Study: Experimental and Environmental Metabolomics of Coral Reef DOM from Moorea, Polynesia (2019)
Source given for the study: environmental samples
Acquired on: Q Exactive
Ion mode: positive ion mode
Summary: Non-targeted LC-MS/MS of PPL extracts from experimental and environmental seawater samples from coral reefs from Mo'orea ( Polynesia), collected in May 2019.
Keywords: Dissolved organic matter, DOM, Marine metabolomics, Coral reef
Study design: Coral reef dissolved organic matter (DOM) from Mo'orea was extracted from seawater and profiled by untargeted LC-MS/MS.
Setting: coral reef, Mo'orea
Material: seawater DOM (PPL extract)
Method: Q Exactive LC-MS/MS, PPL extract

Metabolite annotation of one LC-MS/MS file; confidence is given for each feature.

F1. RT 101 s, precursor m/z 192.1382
moz:100.0756 | i:3 | label:C5H10NO+ loss of C7H8; moz:105.0699 | i:7 | label:C8H9+ loss of C4H9NO; moz:119.0492 | i:60 | label:C8H7O+ loss of C4H11N; moz:133.0649 | i:22 | label:C9H9O+ loss of C3H9N; moz:192.1383 | i:100 | label:C12H18NO+ precursor
Identity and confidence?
Ion formula C12H18NO+; adduct and structure open. Class: Benzene and substituted derivatives.

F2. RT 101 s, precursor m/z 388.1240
moz:289.1074 | i:42; moz:307.0815 | i:53 | label:C15H15O7+ loss of CH7NO3; moz:307.1173 | i:27; moz:317.1023 | i:29; moz:325.0926 | i:41 | label:C15H17O8+ loss of CH5NO2; moz:335.0763 | i:60 | label:C16H15O8+ loss of 2 H2O + NH3; moz:335.1135 | i:58; moz:353.0875 | i:100 | label:C16H17O9+ loss of H2O + NH3; moz:353.1246 | i:59; moz:371.0951 | i:45
What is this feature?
Likely formula C16H18O10 ([M+NH4]+, ion C16H22NO10+).

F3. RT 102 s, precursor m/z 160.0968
moz:98.0965 | i:100 | label:C6H12N+ loss of CH2O3; moz:142.0863 | i:36 | label:C7H12NO2+ loss of H2O; moz:160.0969 | i:14 | label:C7H14NO3+ precursor
Annotation?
Likely formula C7H13NO3 ([M+H]+, ion C7H14NO3+).
Ranked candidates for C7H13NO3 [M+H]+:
  7-amino-3-oxoheptanoic acid, NCCCCC(=O)CC(=O)O, p=0.10
  other, p=0.90

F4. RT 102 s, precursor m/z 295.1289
moz:120.0809 | i:30 | label:C8H10N+; moz:123.0791 | i:12; moz:232.0981 | i:6; moz:233.1297 | i:6; moz:249.1252 | i:9; moz:259.1085 | i:6 | label:C14H15N2O3+ loss of 2 H2O; moz:277.0840 | i:6; moz:277.1185 | i:40 | label:C14H17N2O4+ loss of H2O; moz:278.1017 | i:9 | label:C14H16NO5+ loss of NH3; moz:295.1305 | i:100 | label:C14H19N2O5+ precursor
Annotation?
Ion formula C14H19N2O5+; adduct and structure open.

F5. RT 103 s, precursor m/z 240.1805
moz:89.0598 | i:48 | label:C4H9O2+; moz:103.0391 | i:19 | label:C4H7O3+; moz:107.0703 | i:6 | label:C4H11O3+; moz:133.0860 | i:33; moz:150.0909 | i:5; moz:151.0968 | i:6 | label:C6H15O4+ loss of C4H11NO; moz:177.1127 | i:6 | label:C8H17O4+ loss of C2H9NO; moz:195.1230 | i:100 | label:C8H19O5+ loss of C2H7N; moz:222.0759 | i:12; moz:222.1127 | i:5
Identity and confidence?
Likely formula C10H22O5 ([M+NH4]+, ion C10H26NO5+). Class: Organooxygen compounds.
Ranked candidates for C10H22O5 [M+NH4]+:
  3,6,9,12-Tetraoxatetradecan-1-ol, CCOCCOCCOCCOCCO, p=0.43
  other, p=0.57

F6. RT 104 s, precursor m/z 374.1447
moz:247.0970 | i:34 | label:C14H15O4+; moz:275.0914 | i:62 | label:C15H15O5+ loss of CH9NO4; moz:293.0655 | i:39 | label:C14H13O7+ loss of C2H11NO2; moz:293.1032 | i:58 | label:C15H17O6+ loss of CH7NO3; moz:303.0865 | i:39 | label:C16H15O6+ loss of H9NO3; moz:311.0779 | i:32; moz:321.0973 | i:82 | label:C16H17O7+ loss of 2 H2O + NH3; moz:339.0707 | i:58; moz:339.1084 | i:100 | label:C16H19O8+ loss of H2O + NH3; moz:357.1193 | i:45 | label:C16H21O9+ loss of NH3
What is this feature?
Likely formula C16H20O9 ([M+NH4]+, ion C16H24NO9+).

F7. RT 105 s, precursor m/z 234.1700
moz:83.0494 | i:17 | label:C5H7O+; moz:88.0758 | i:56 | label:C4H10NO+; moz:98.0965 | i:17 | label:C6H12N+; moz:106.0863 | i:45 | label:C4H12NO2+; moz:153.0912 | i:38 | label:C9H13O2+ loss of C2H11NO2; moz:156.1385 | i:35 | label:C9H18NO+ loss of C2H6O3; moz:171.1018 | i:22 | label:C9H15O3+ loss of C2H9NO; moz:174.1490 | i:100 | label:C9H20NO2+ loss of C2H4O2; moz:199.0967 | i:18; moz:216.1231 | i:42
What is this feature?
Ion formula C11H24NO4+; adduct and structure open.

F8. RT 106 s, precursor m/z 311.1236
moz:122.0711 | i:14; moz:136.0758 | i:59 | label:C8H10NO+; moz:153.1024 | i:38 | label:C8H13N2O+; moz:265.1185 | i:20 | label:C13H17N2O4+ loss of CH2O2; moz:275.1021 | i:16 | label:C14H15N2O4+ loss of 2 H2O; moz:293.1133 | i:60 | label:C14H17N2O5+ loss of H2O; moz:293.1580 | i:32; moz:294.0985 | i:26; moz:294.1360 | i:16; moz:311.1241 | i:100 | label:C14H19N2O6+ precursor
What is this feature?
Likely formula C14H18N2O6 ([M+H]+, ion C14H19N2O6+).
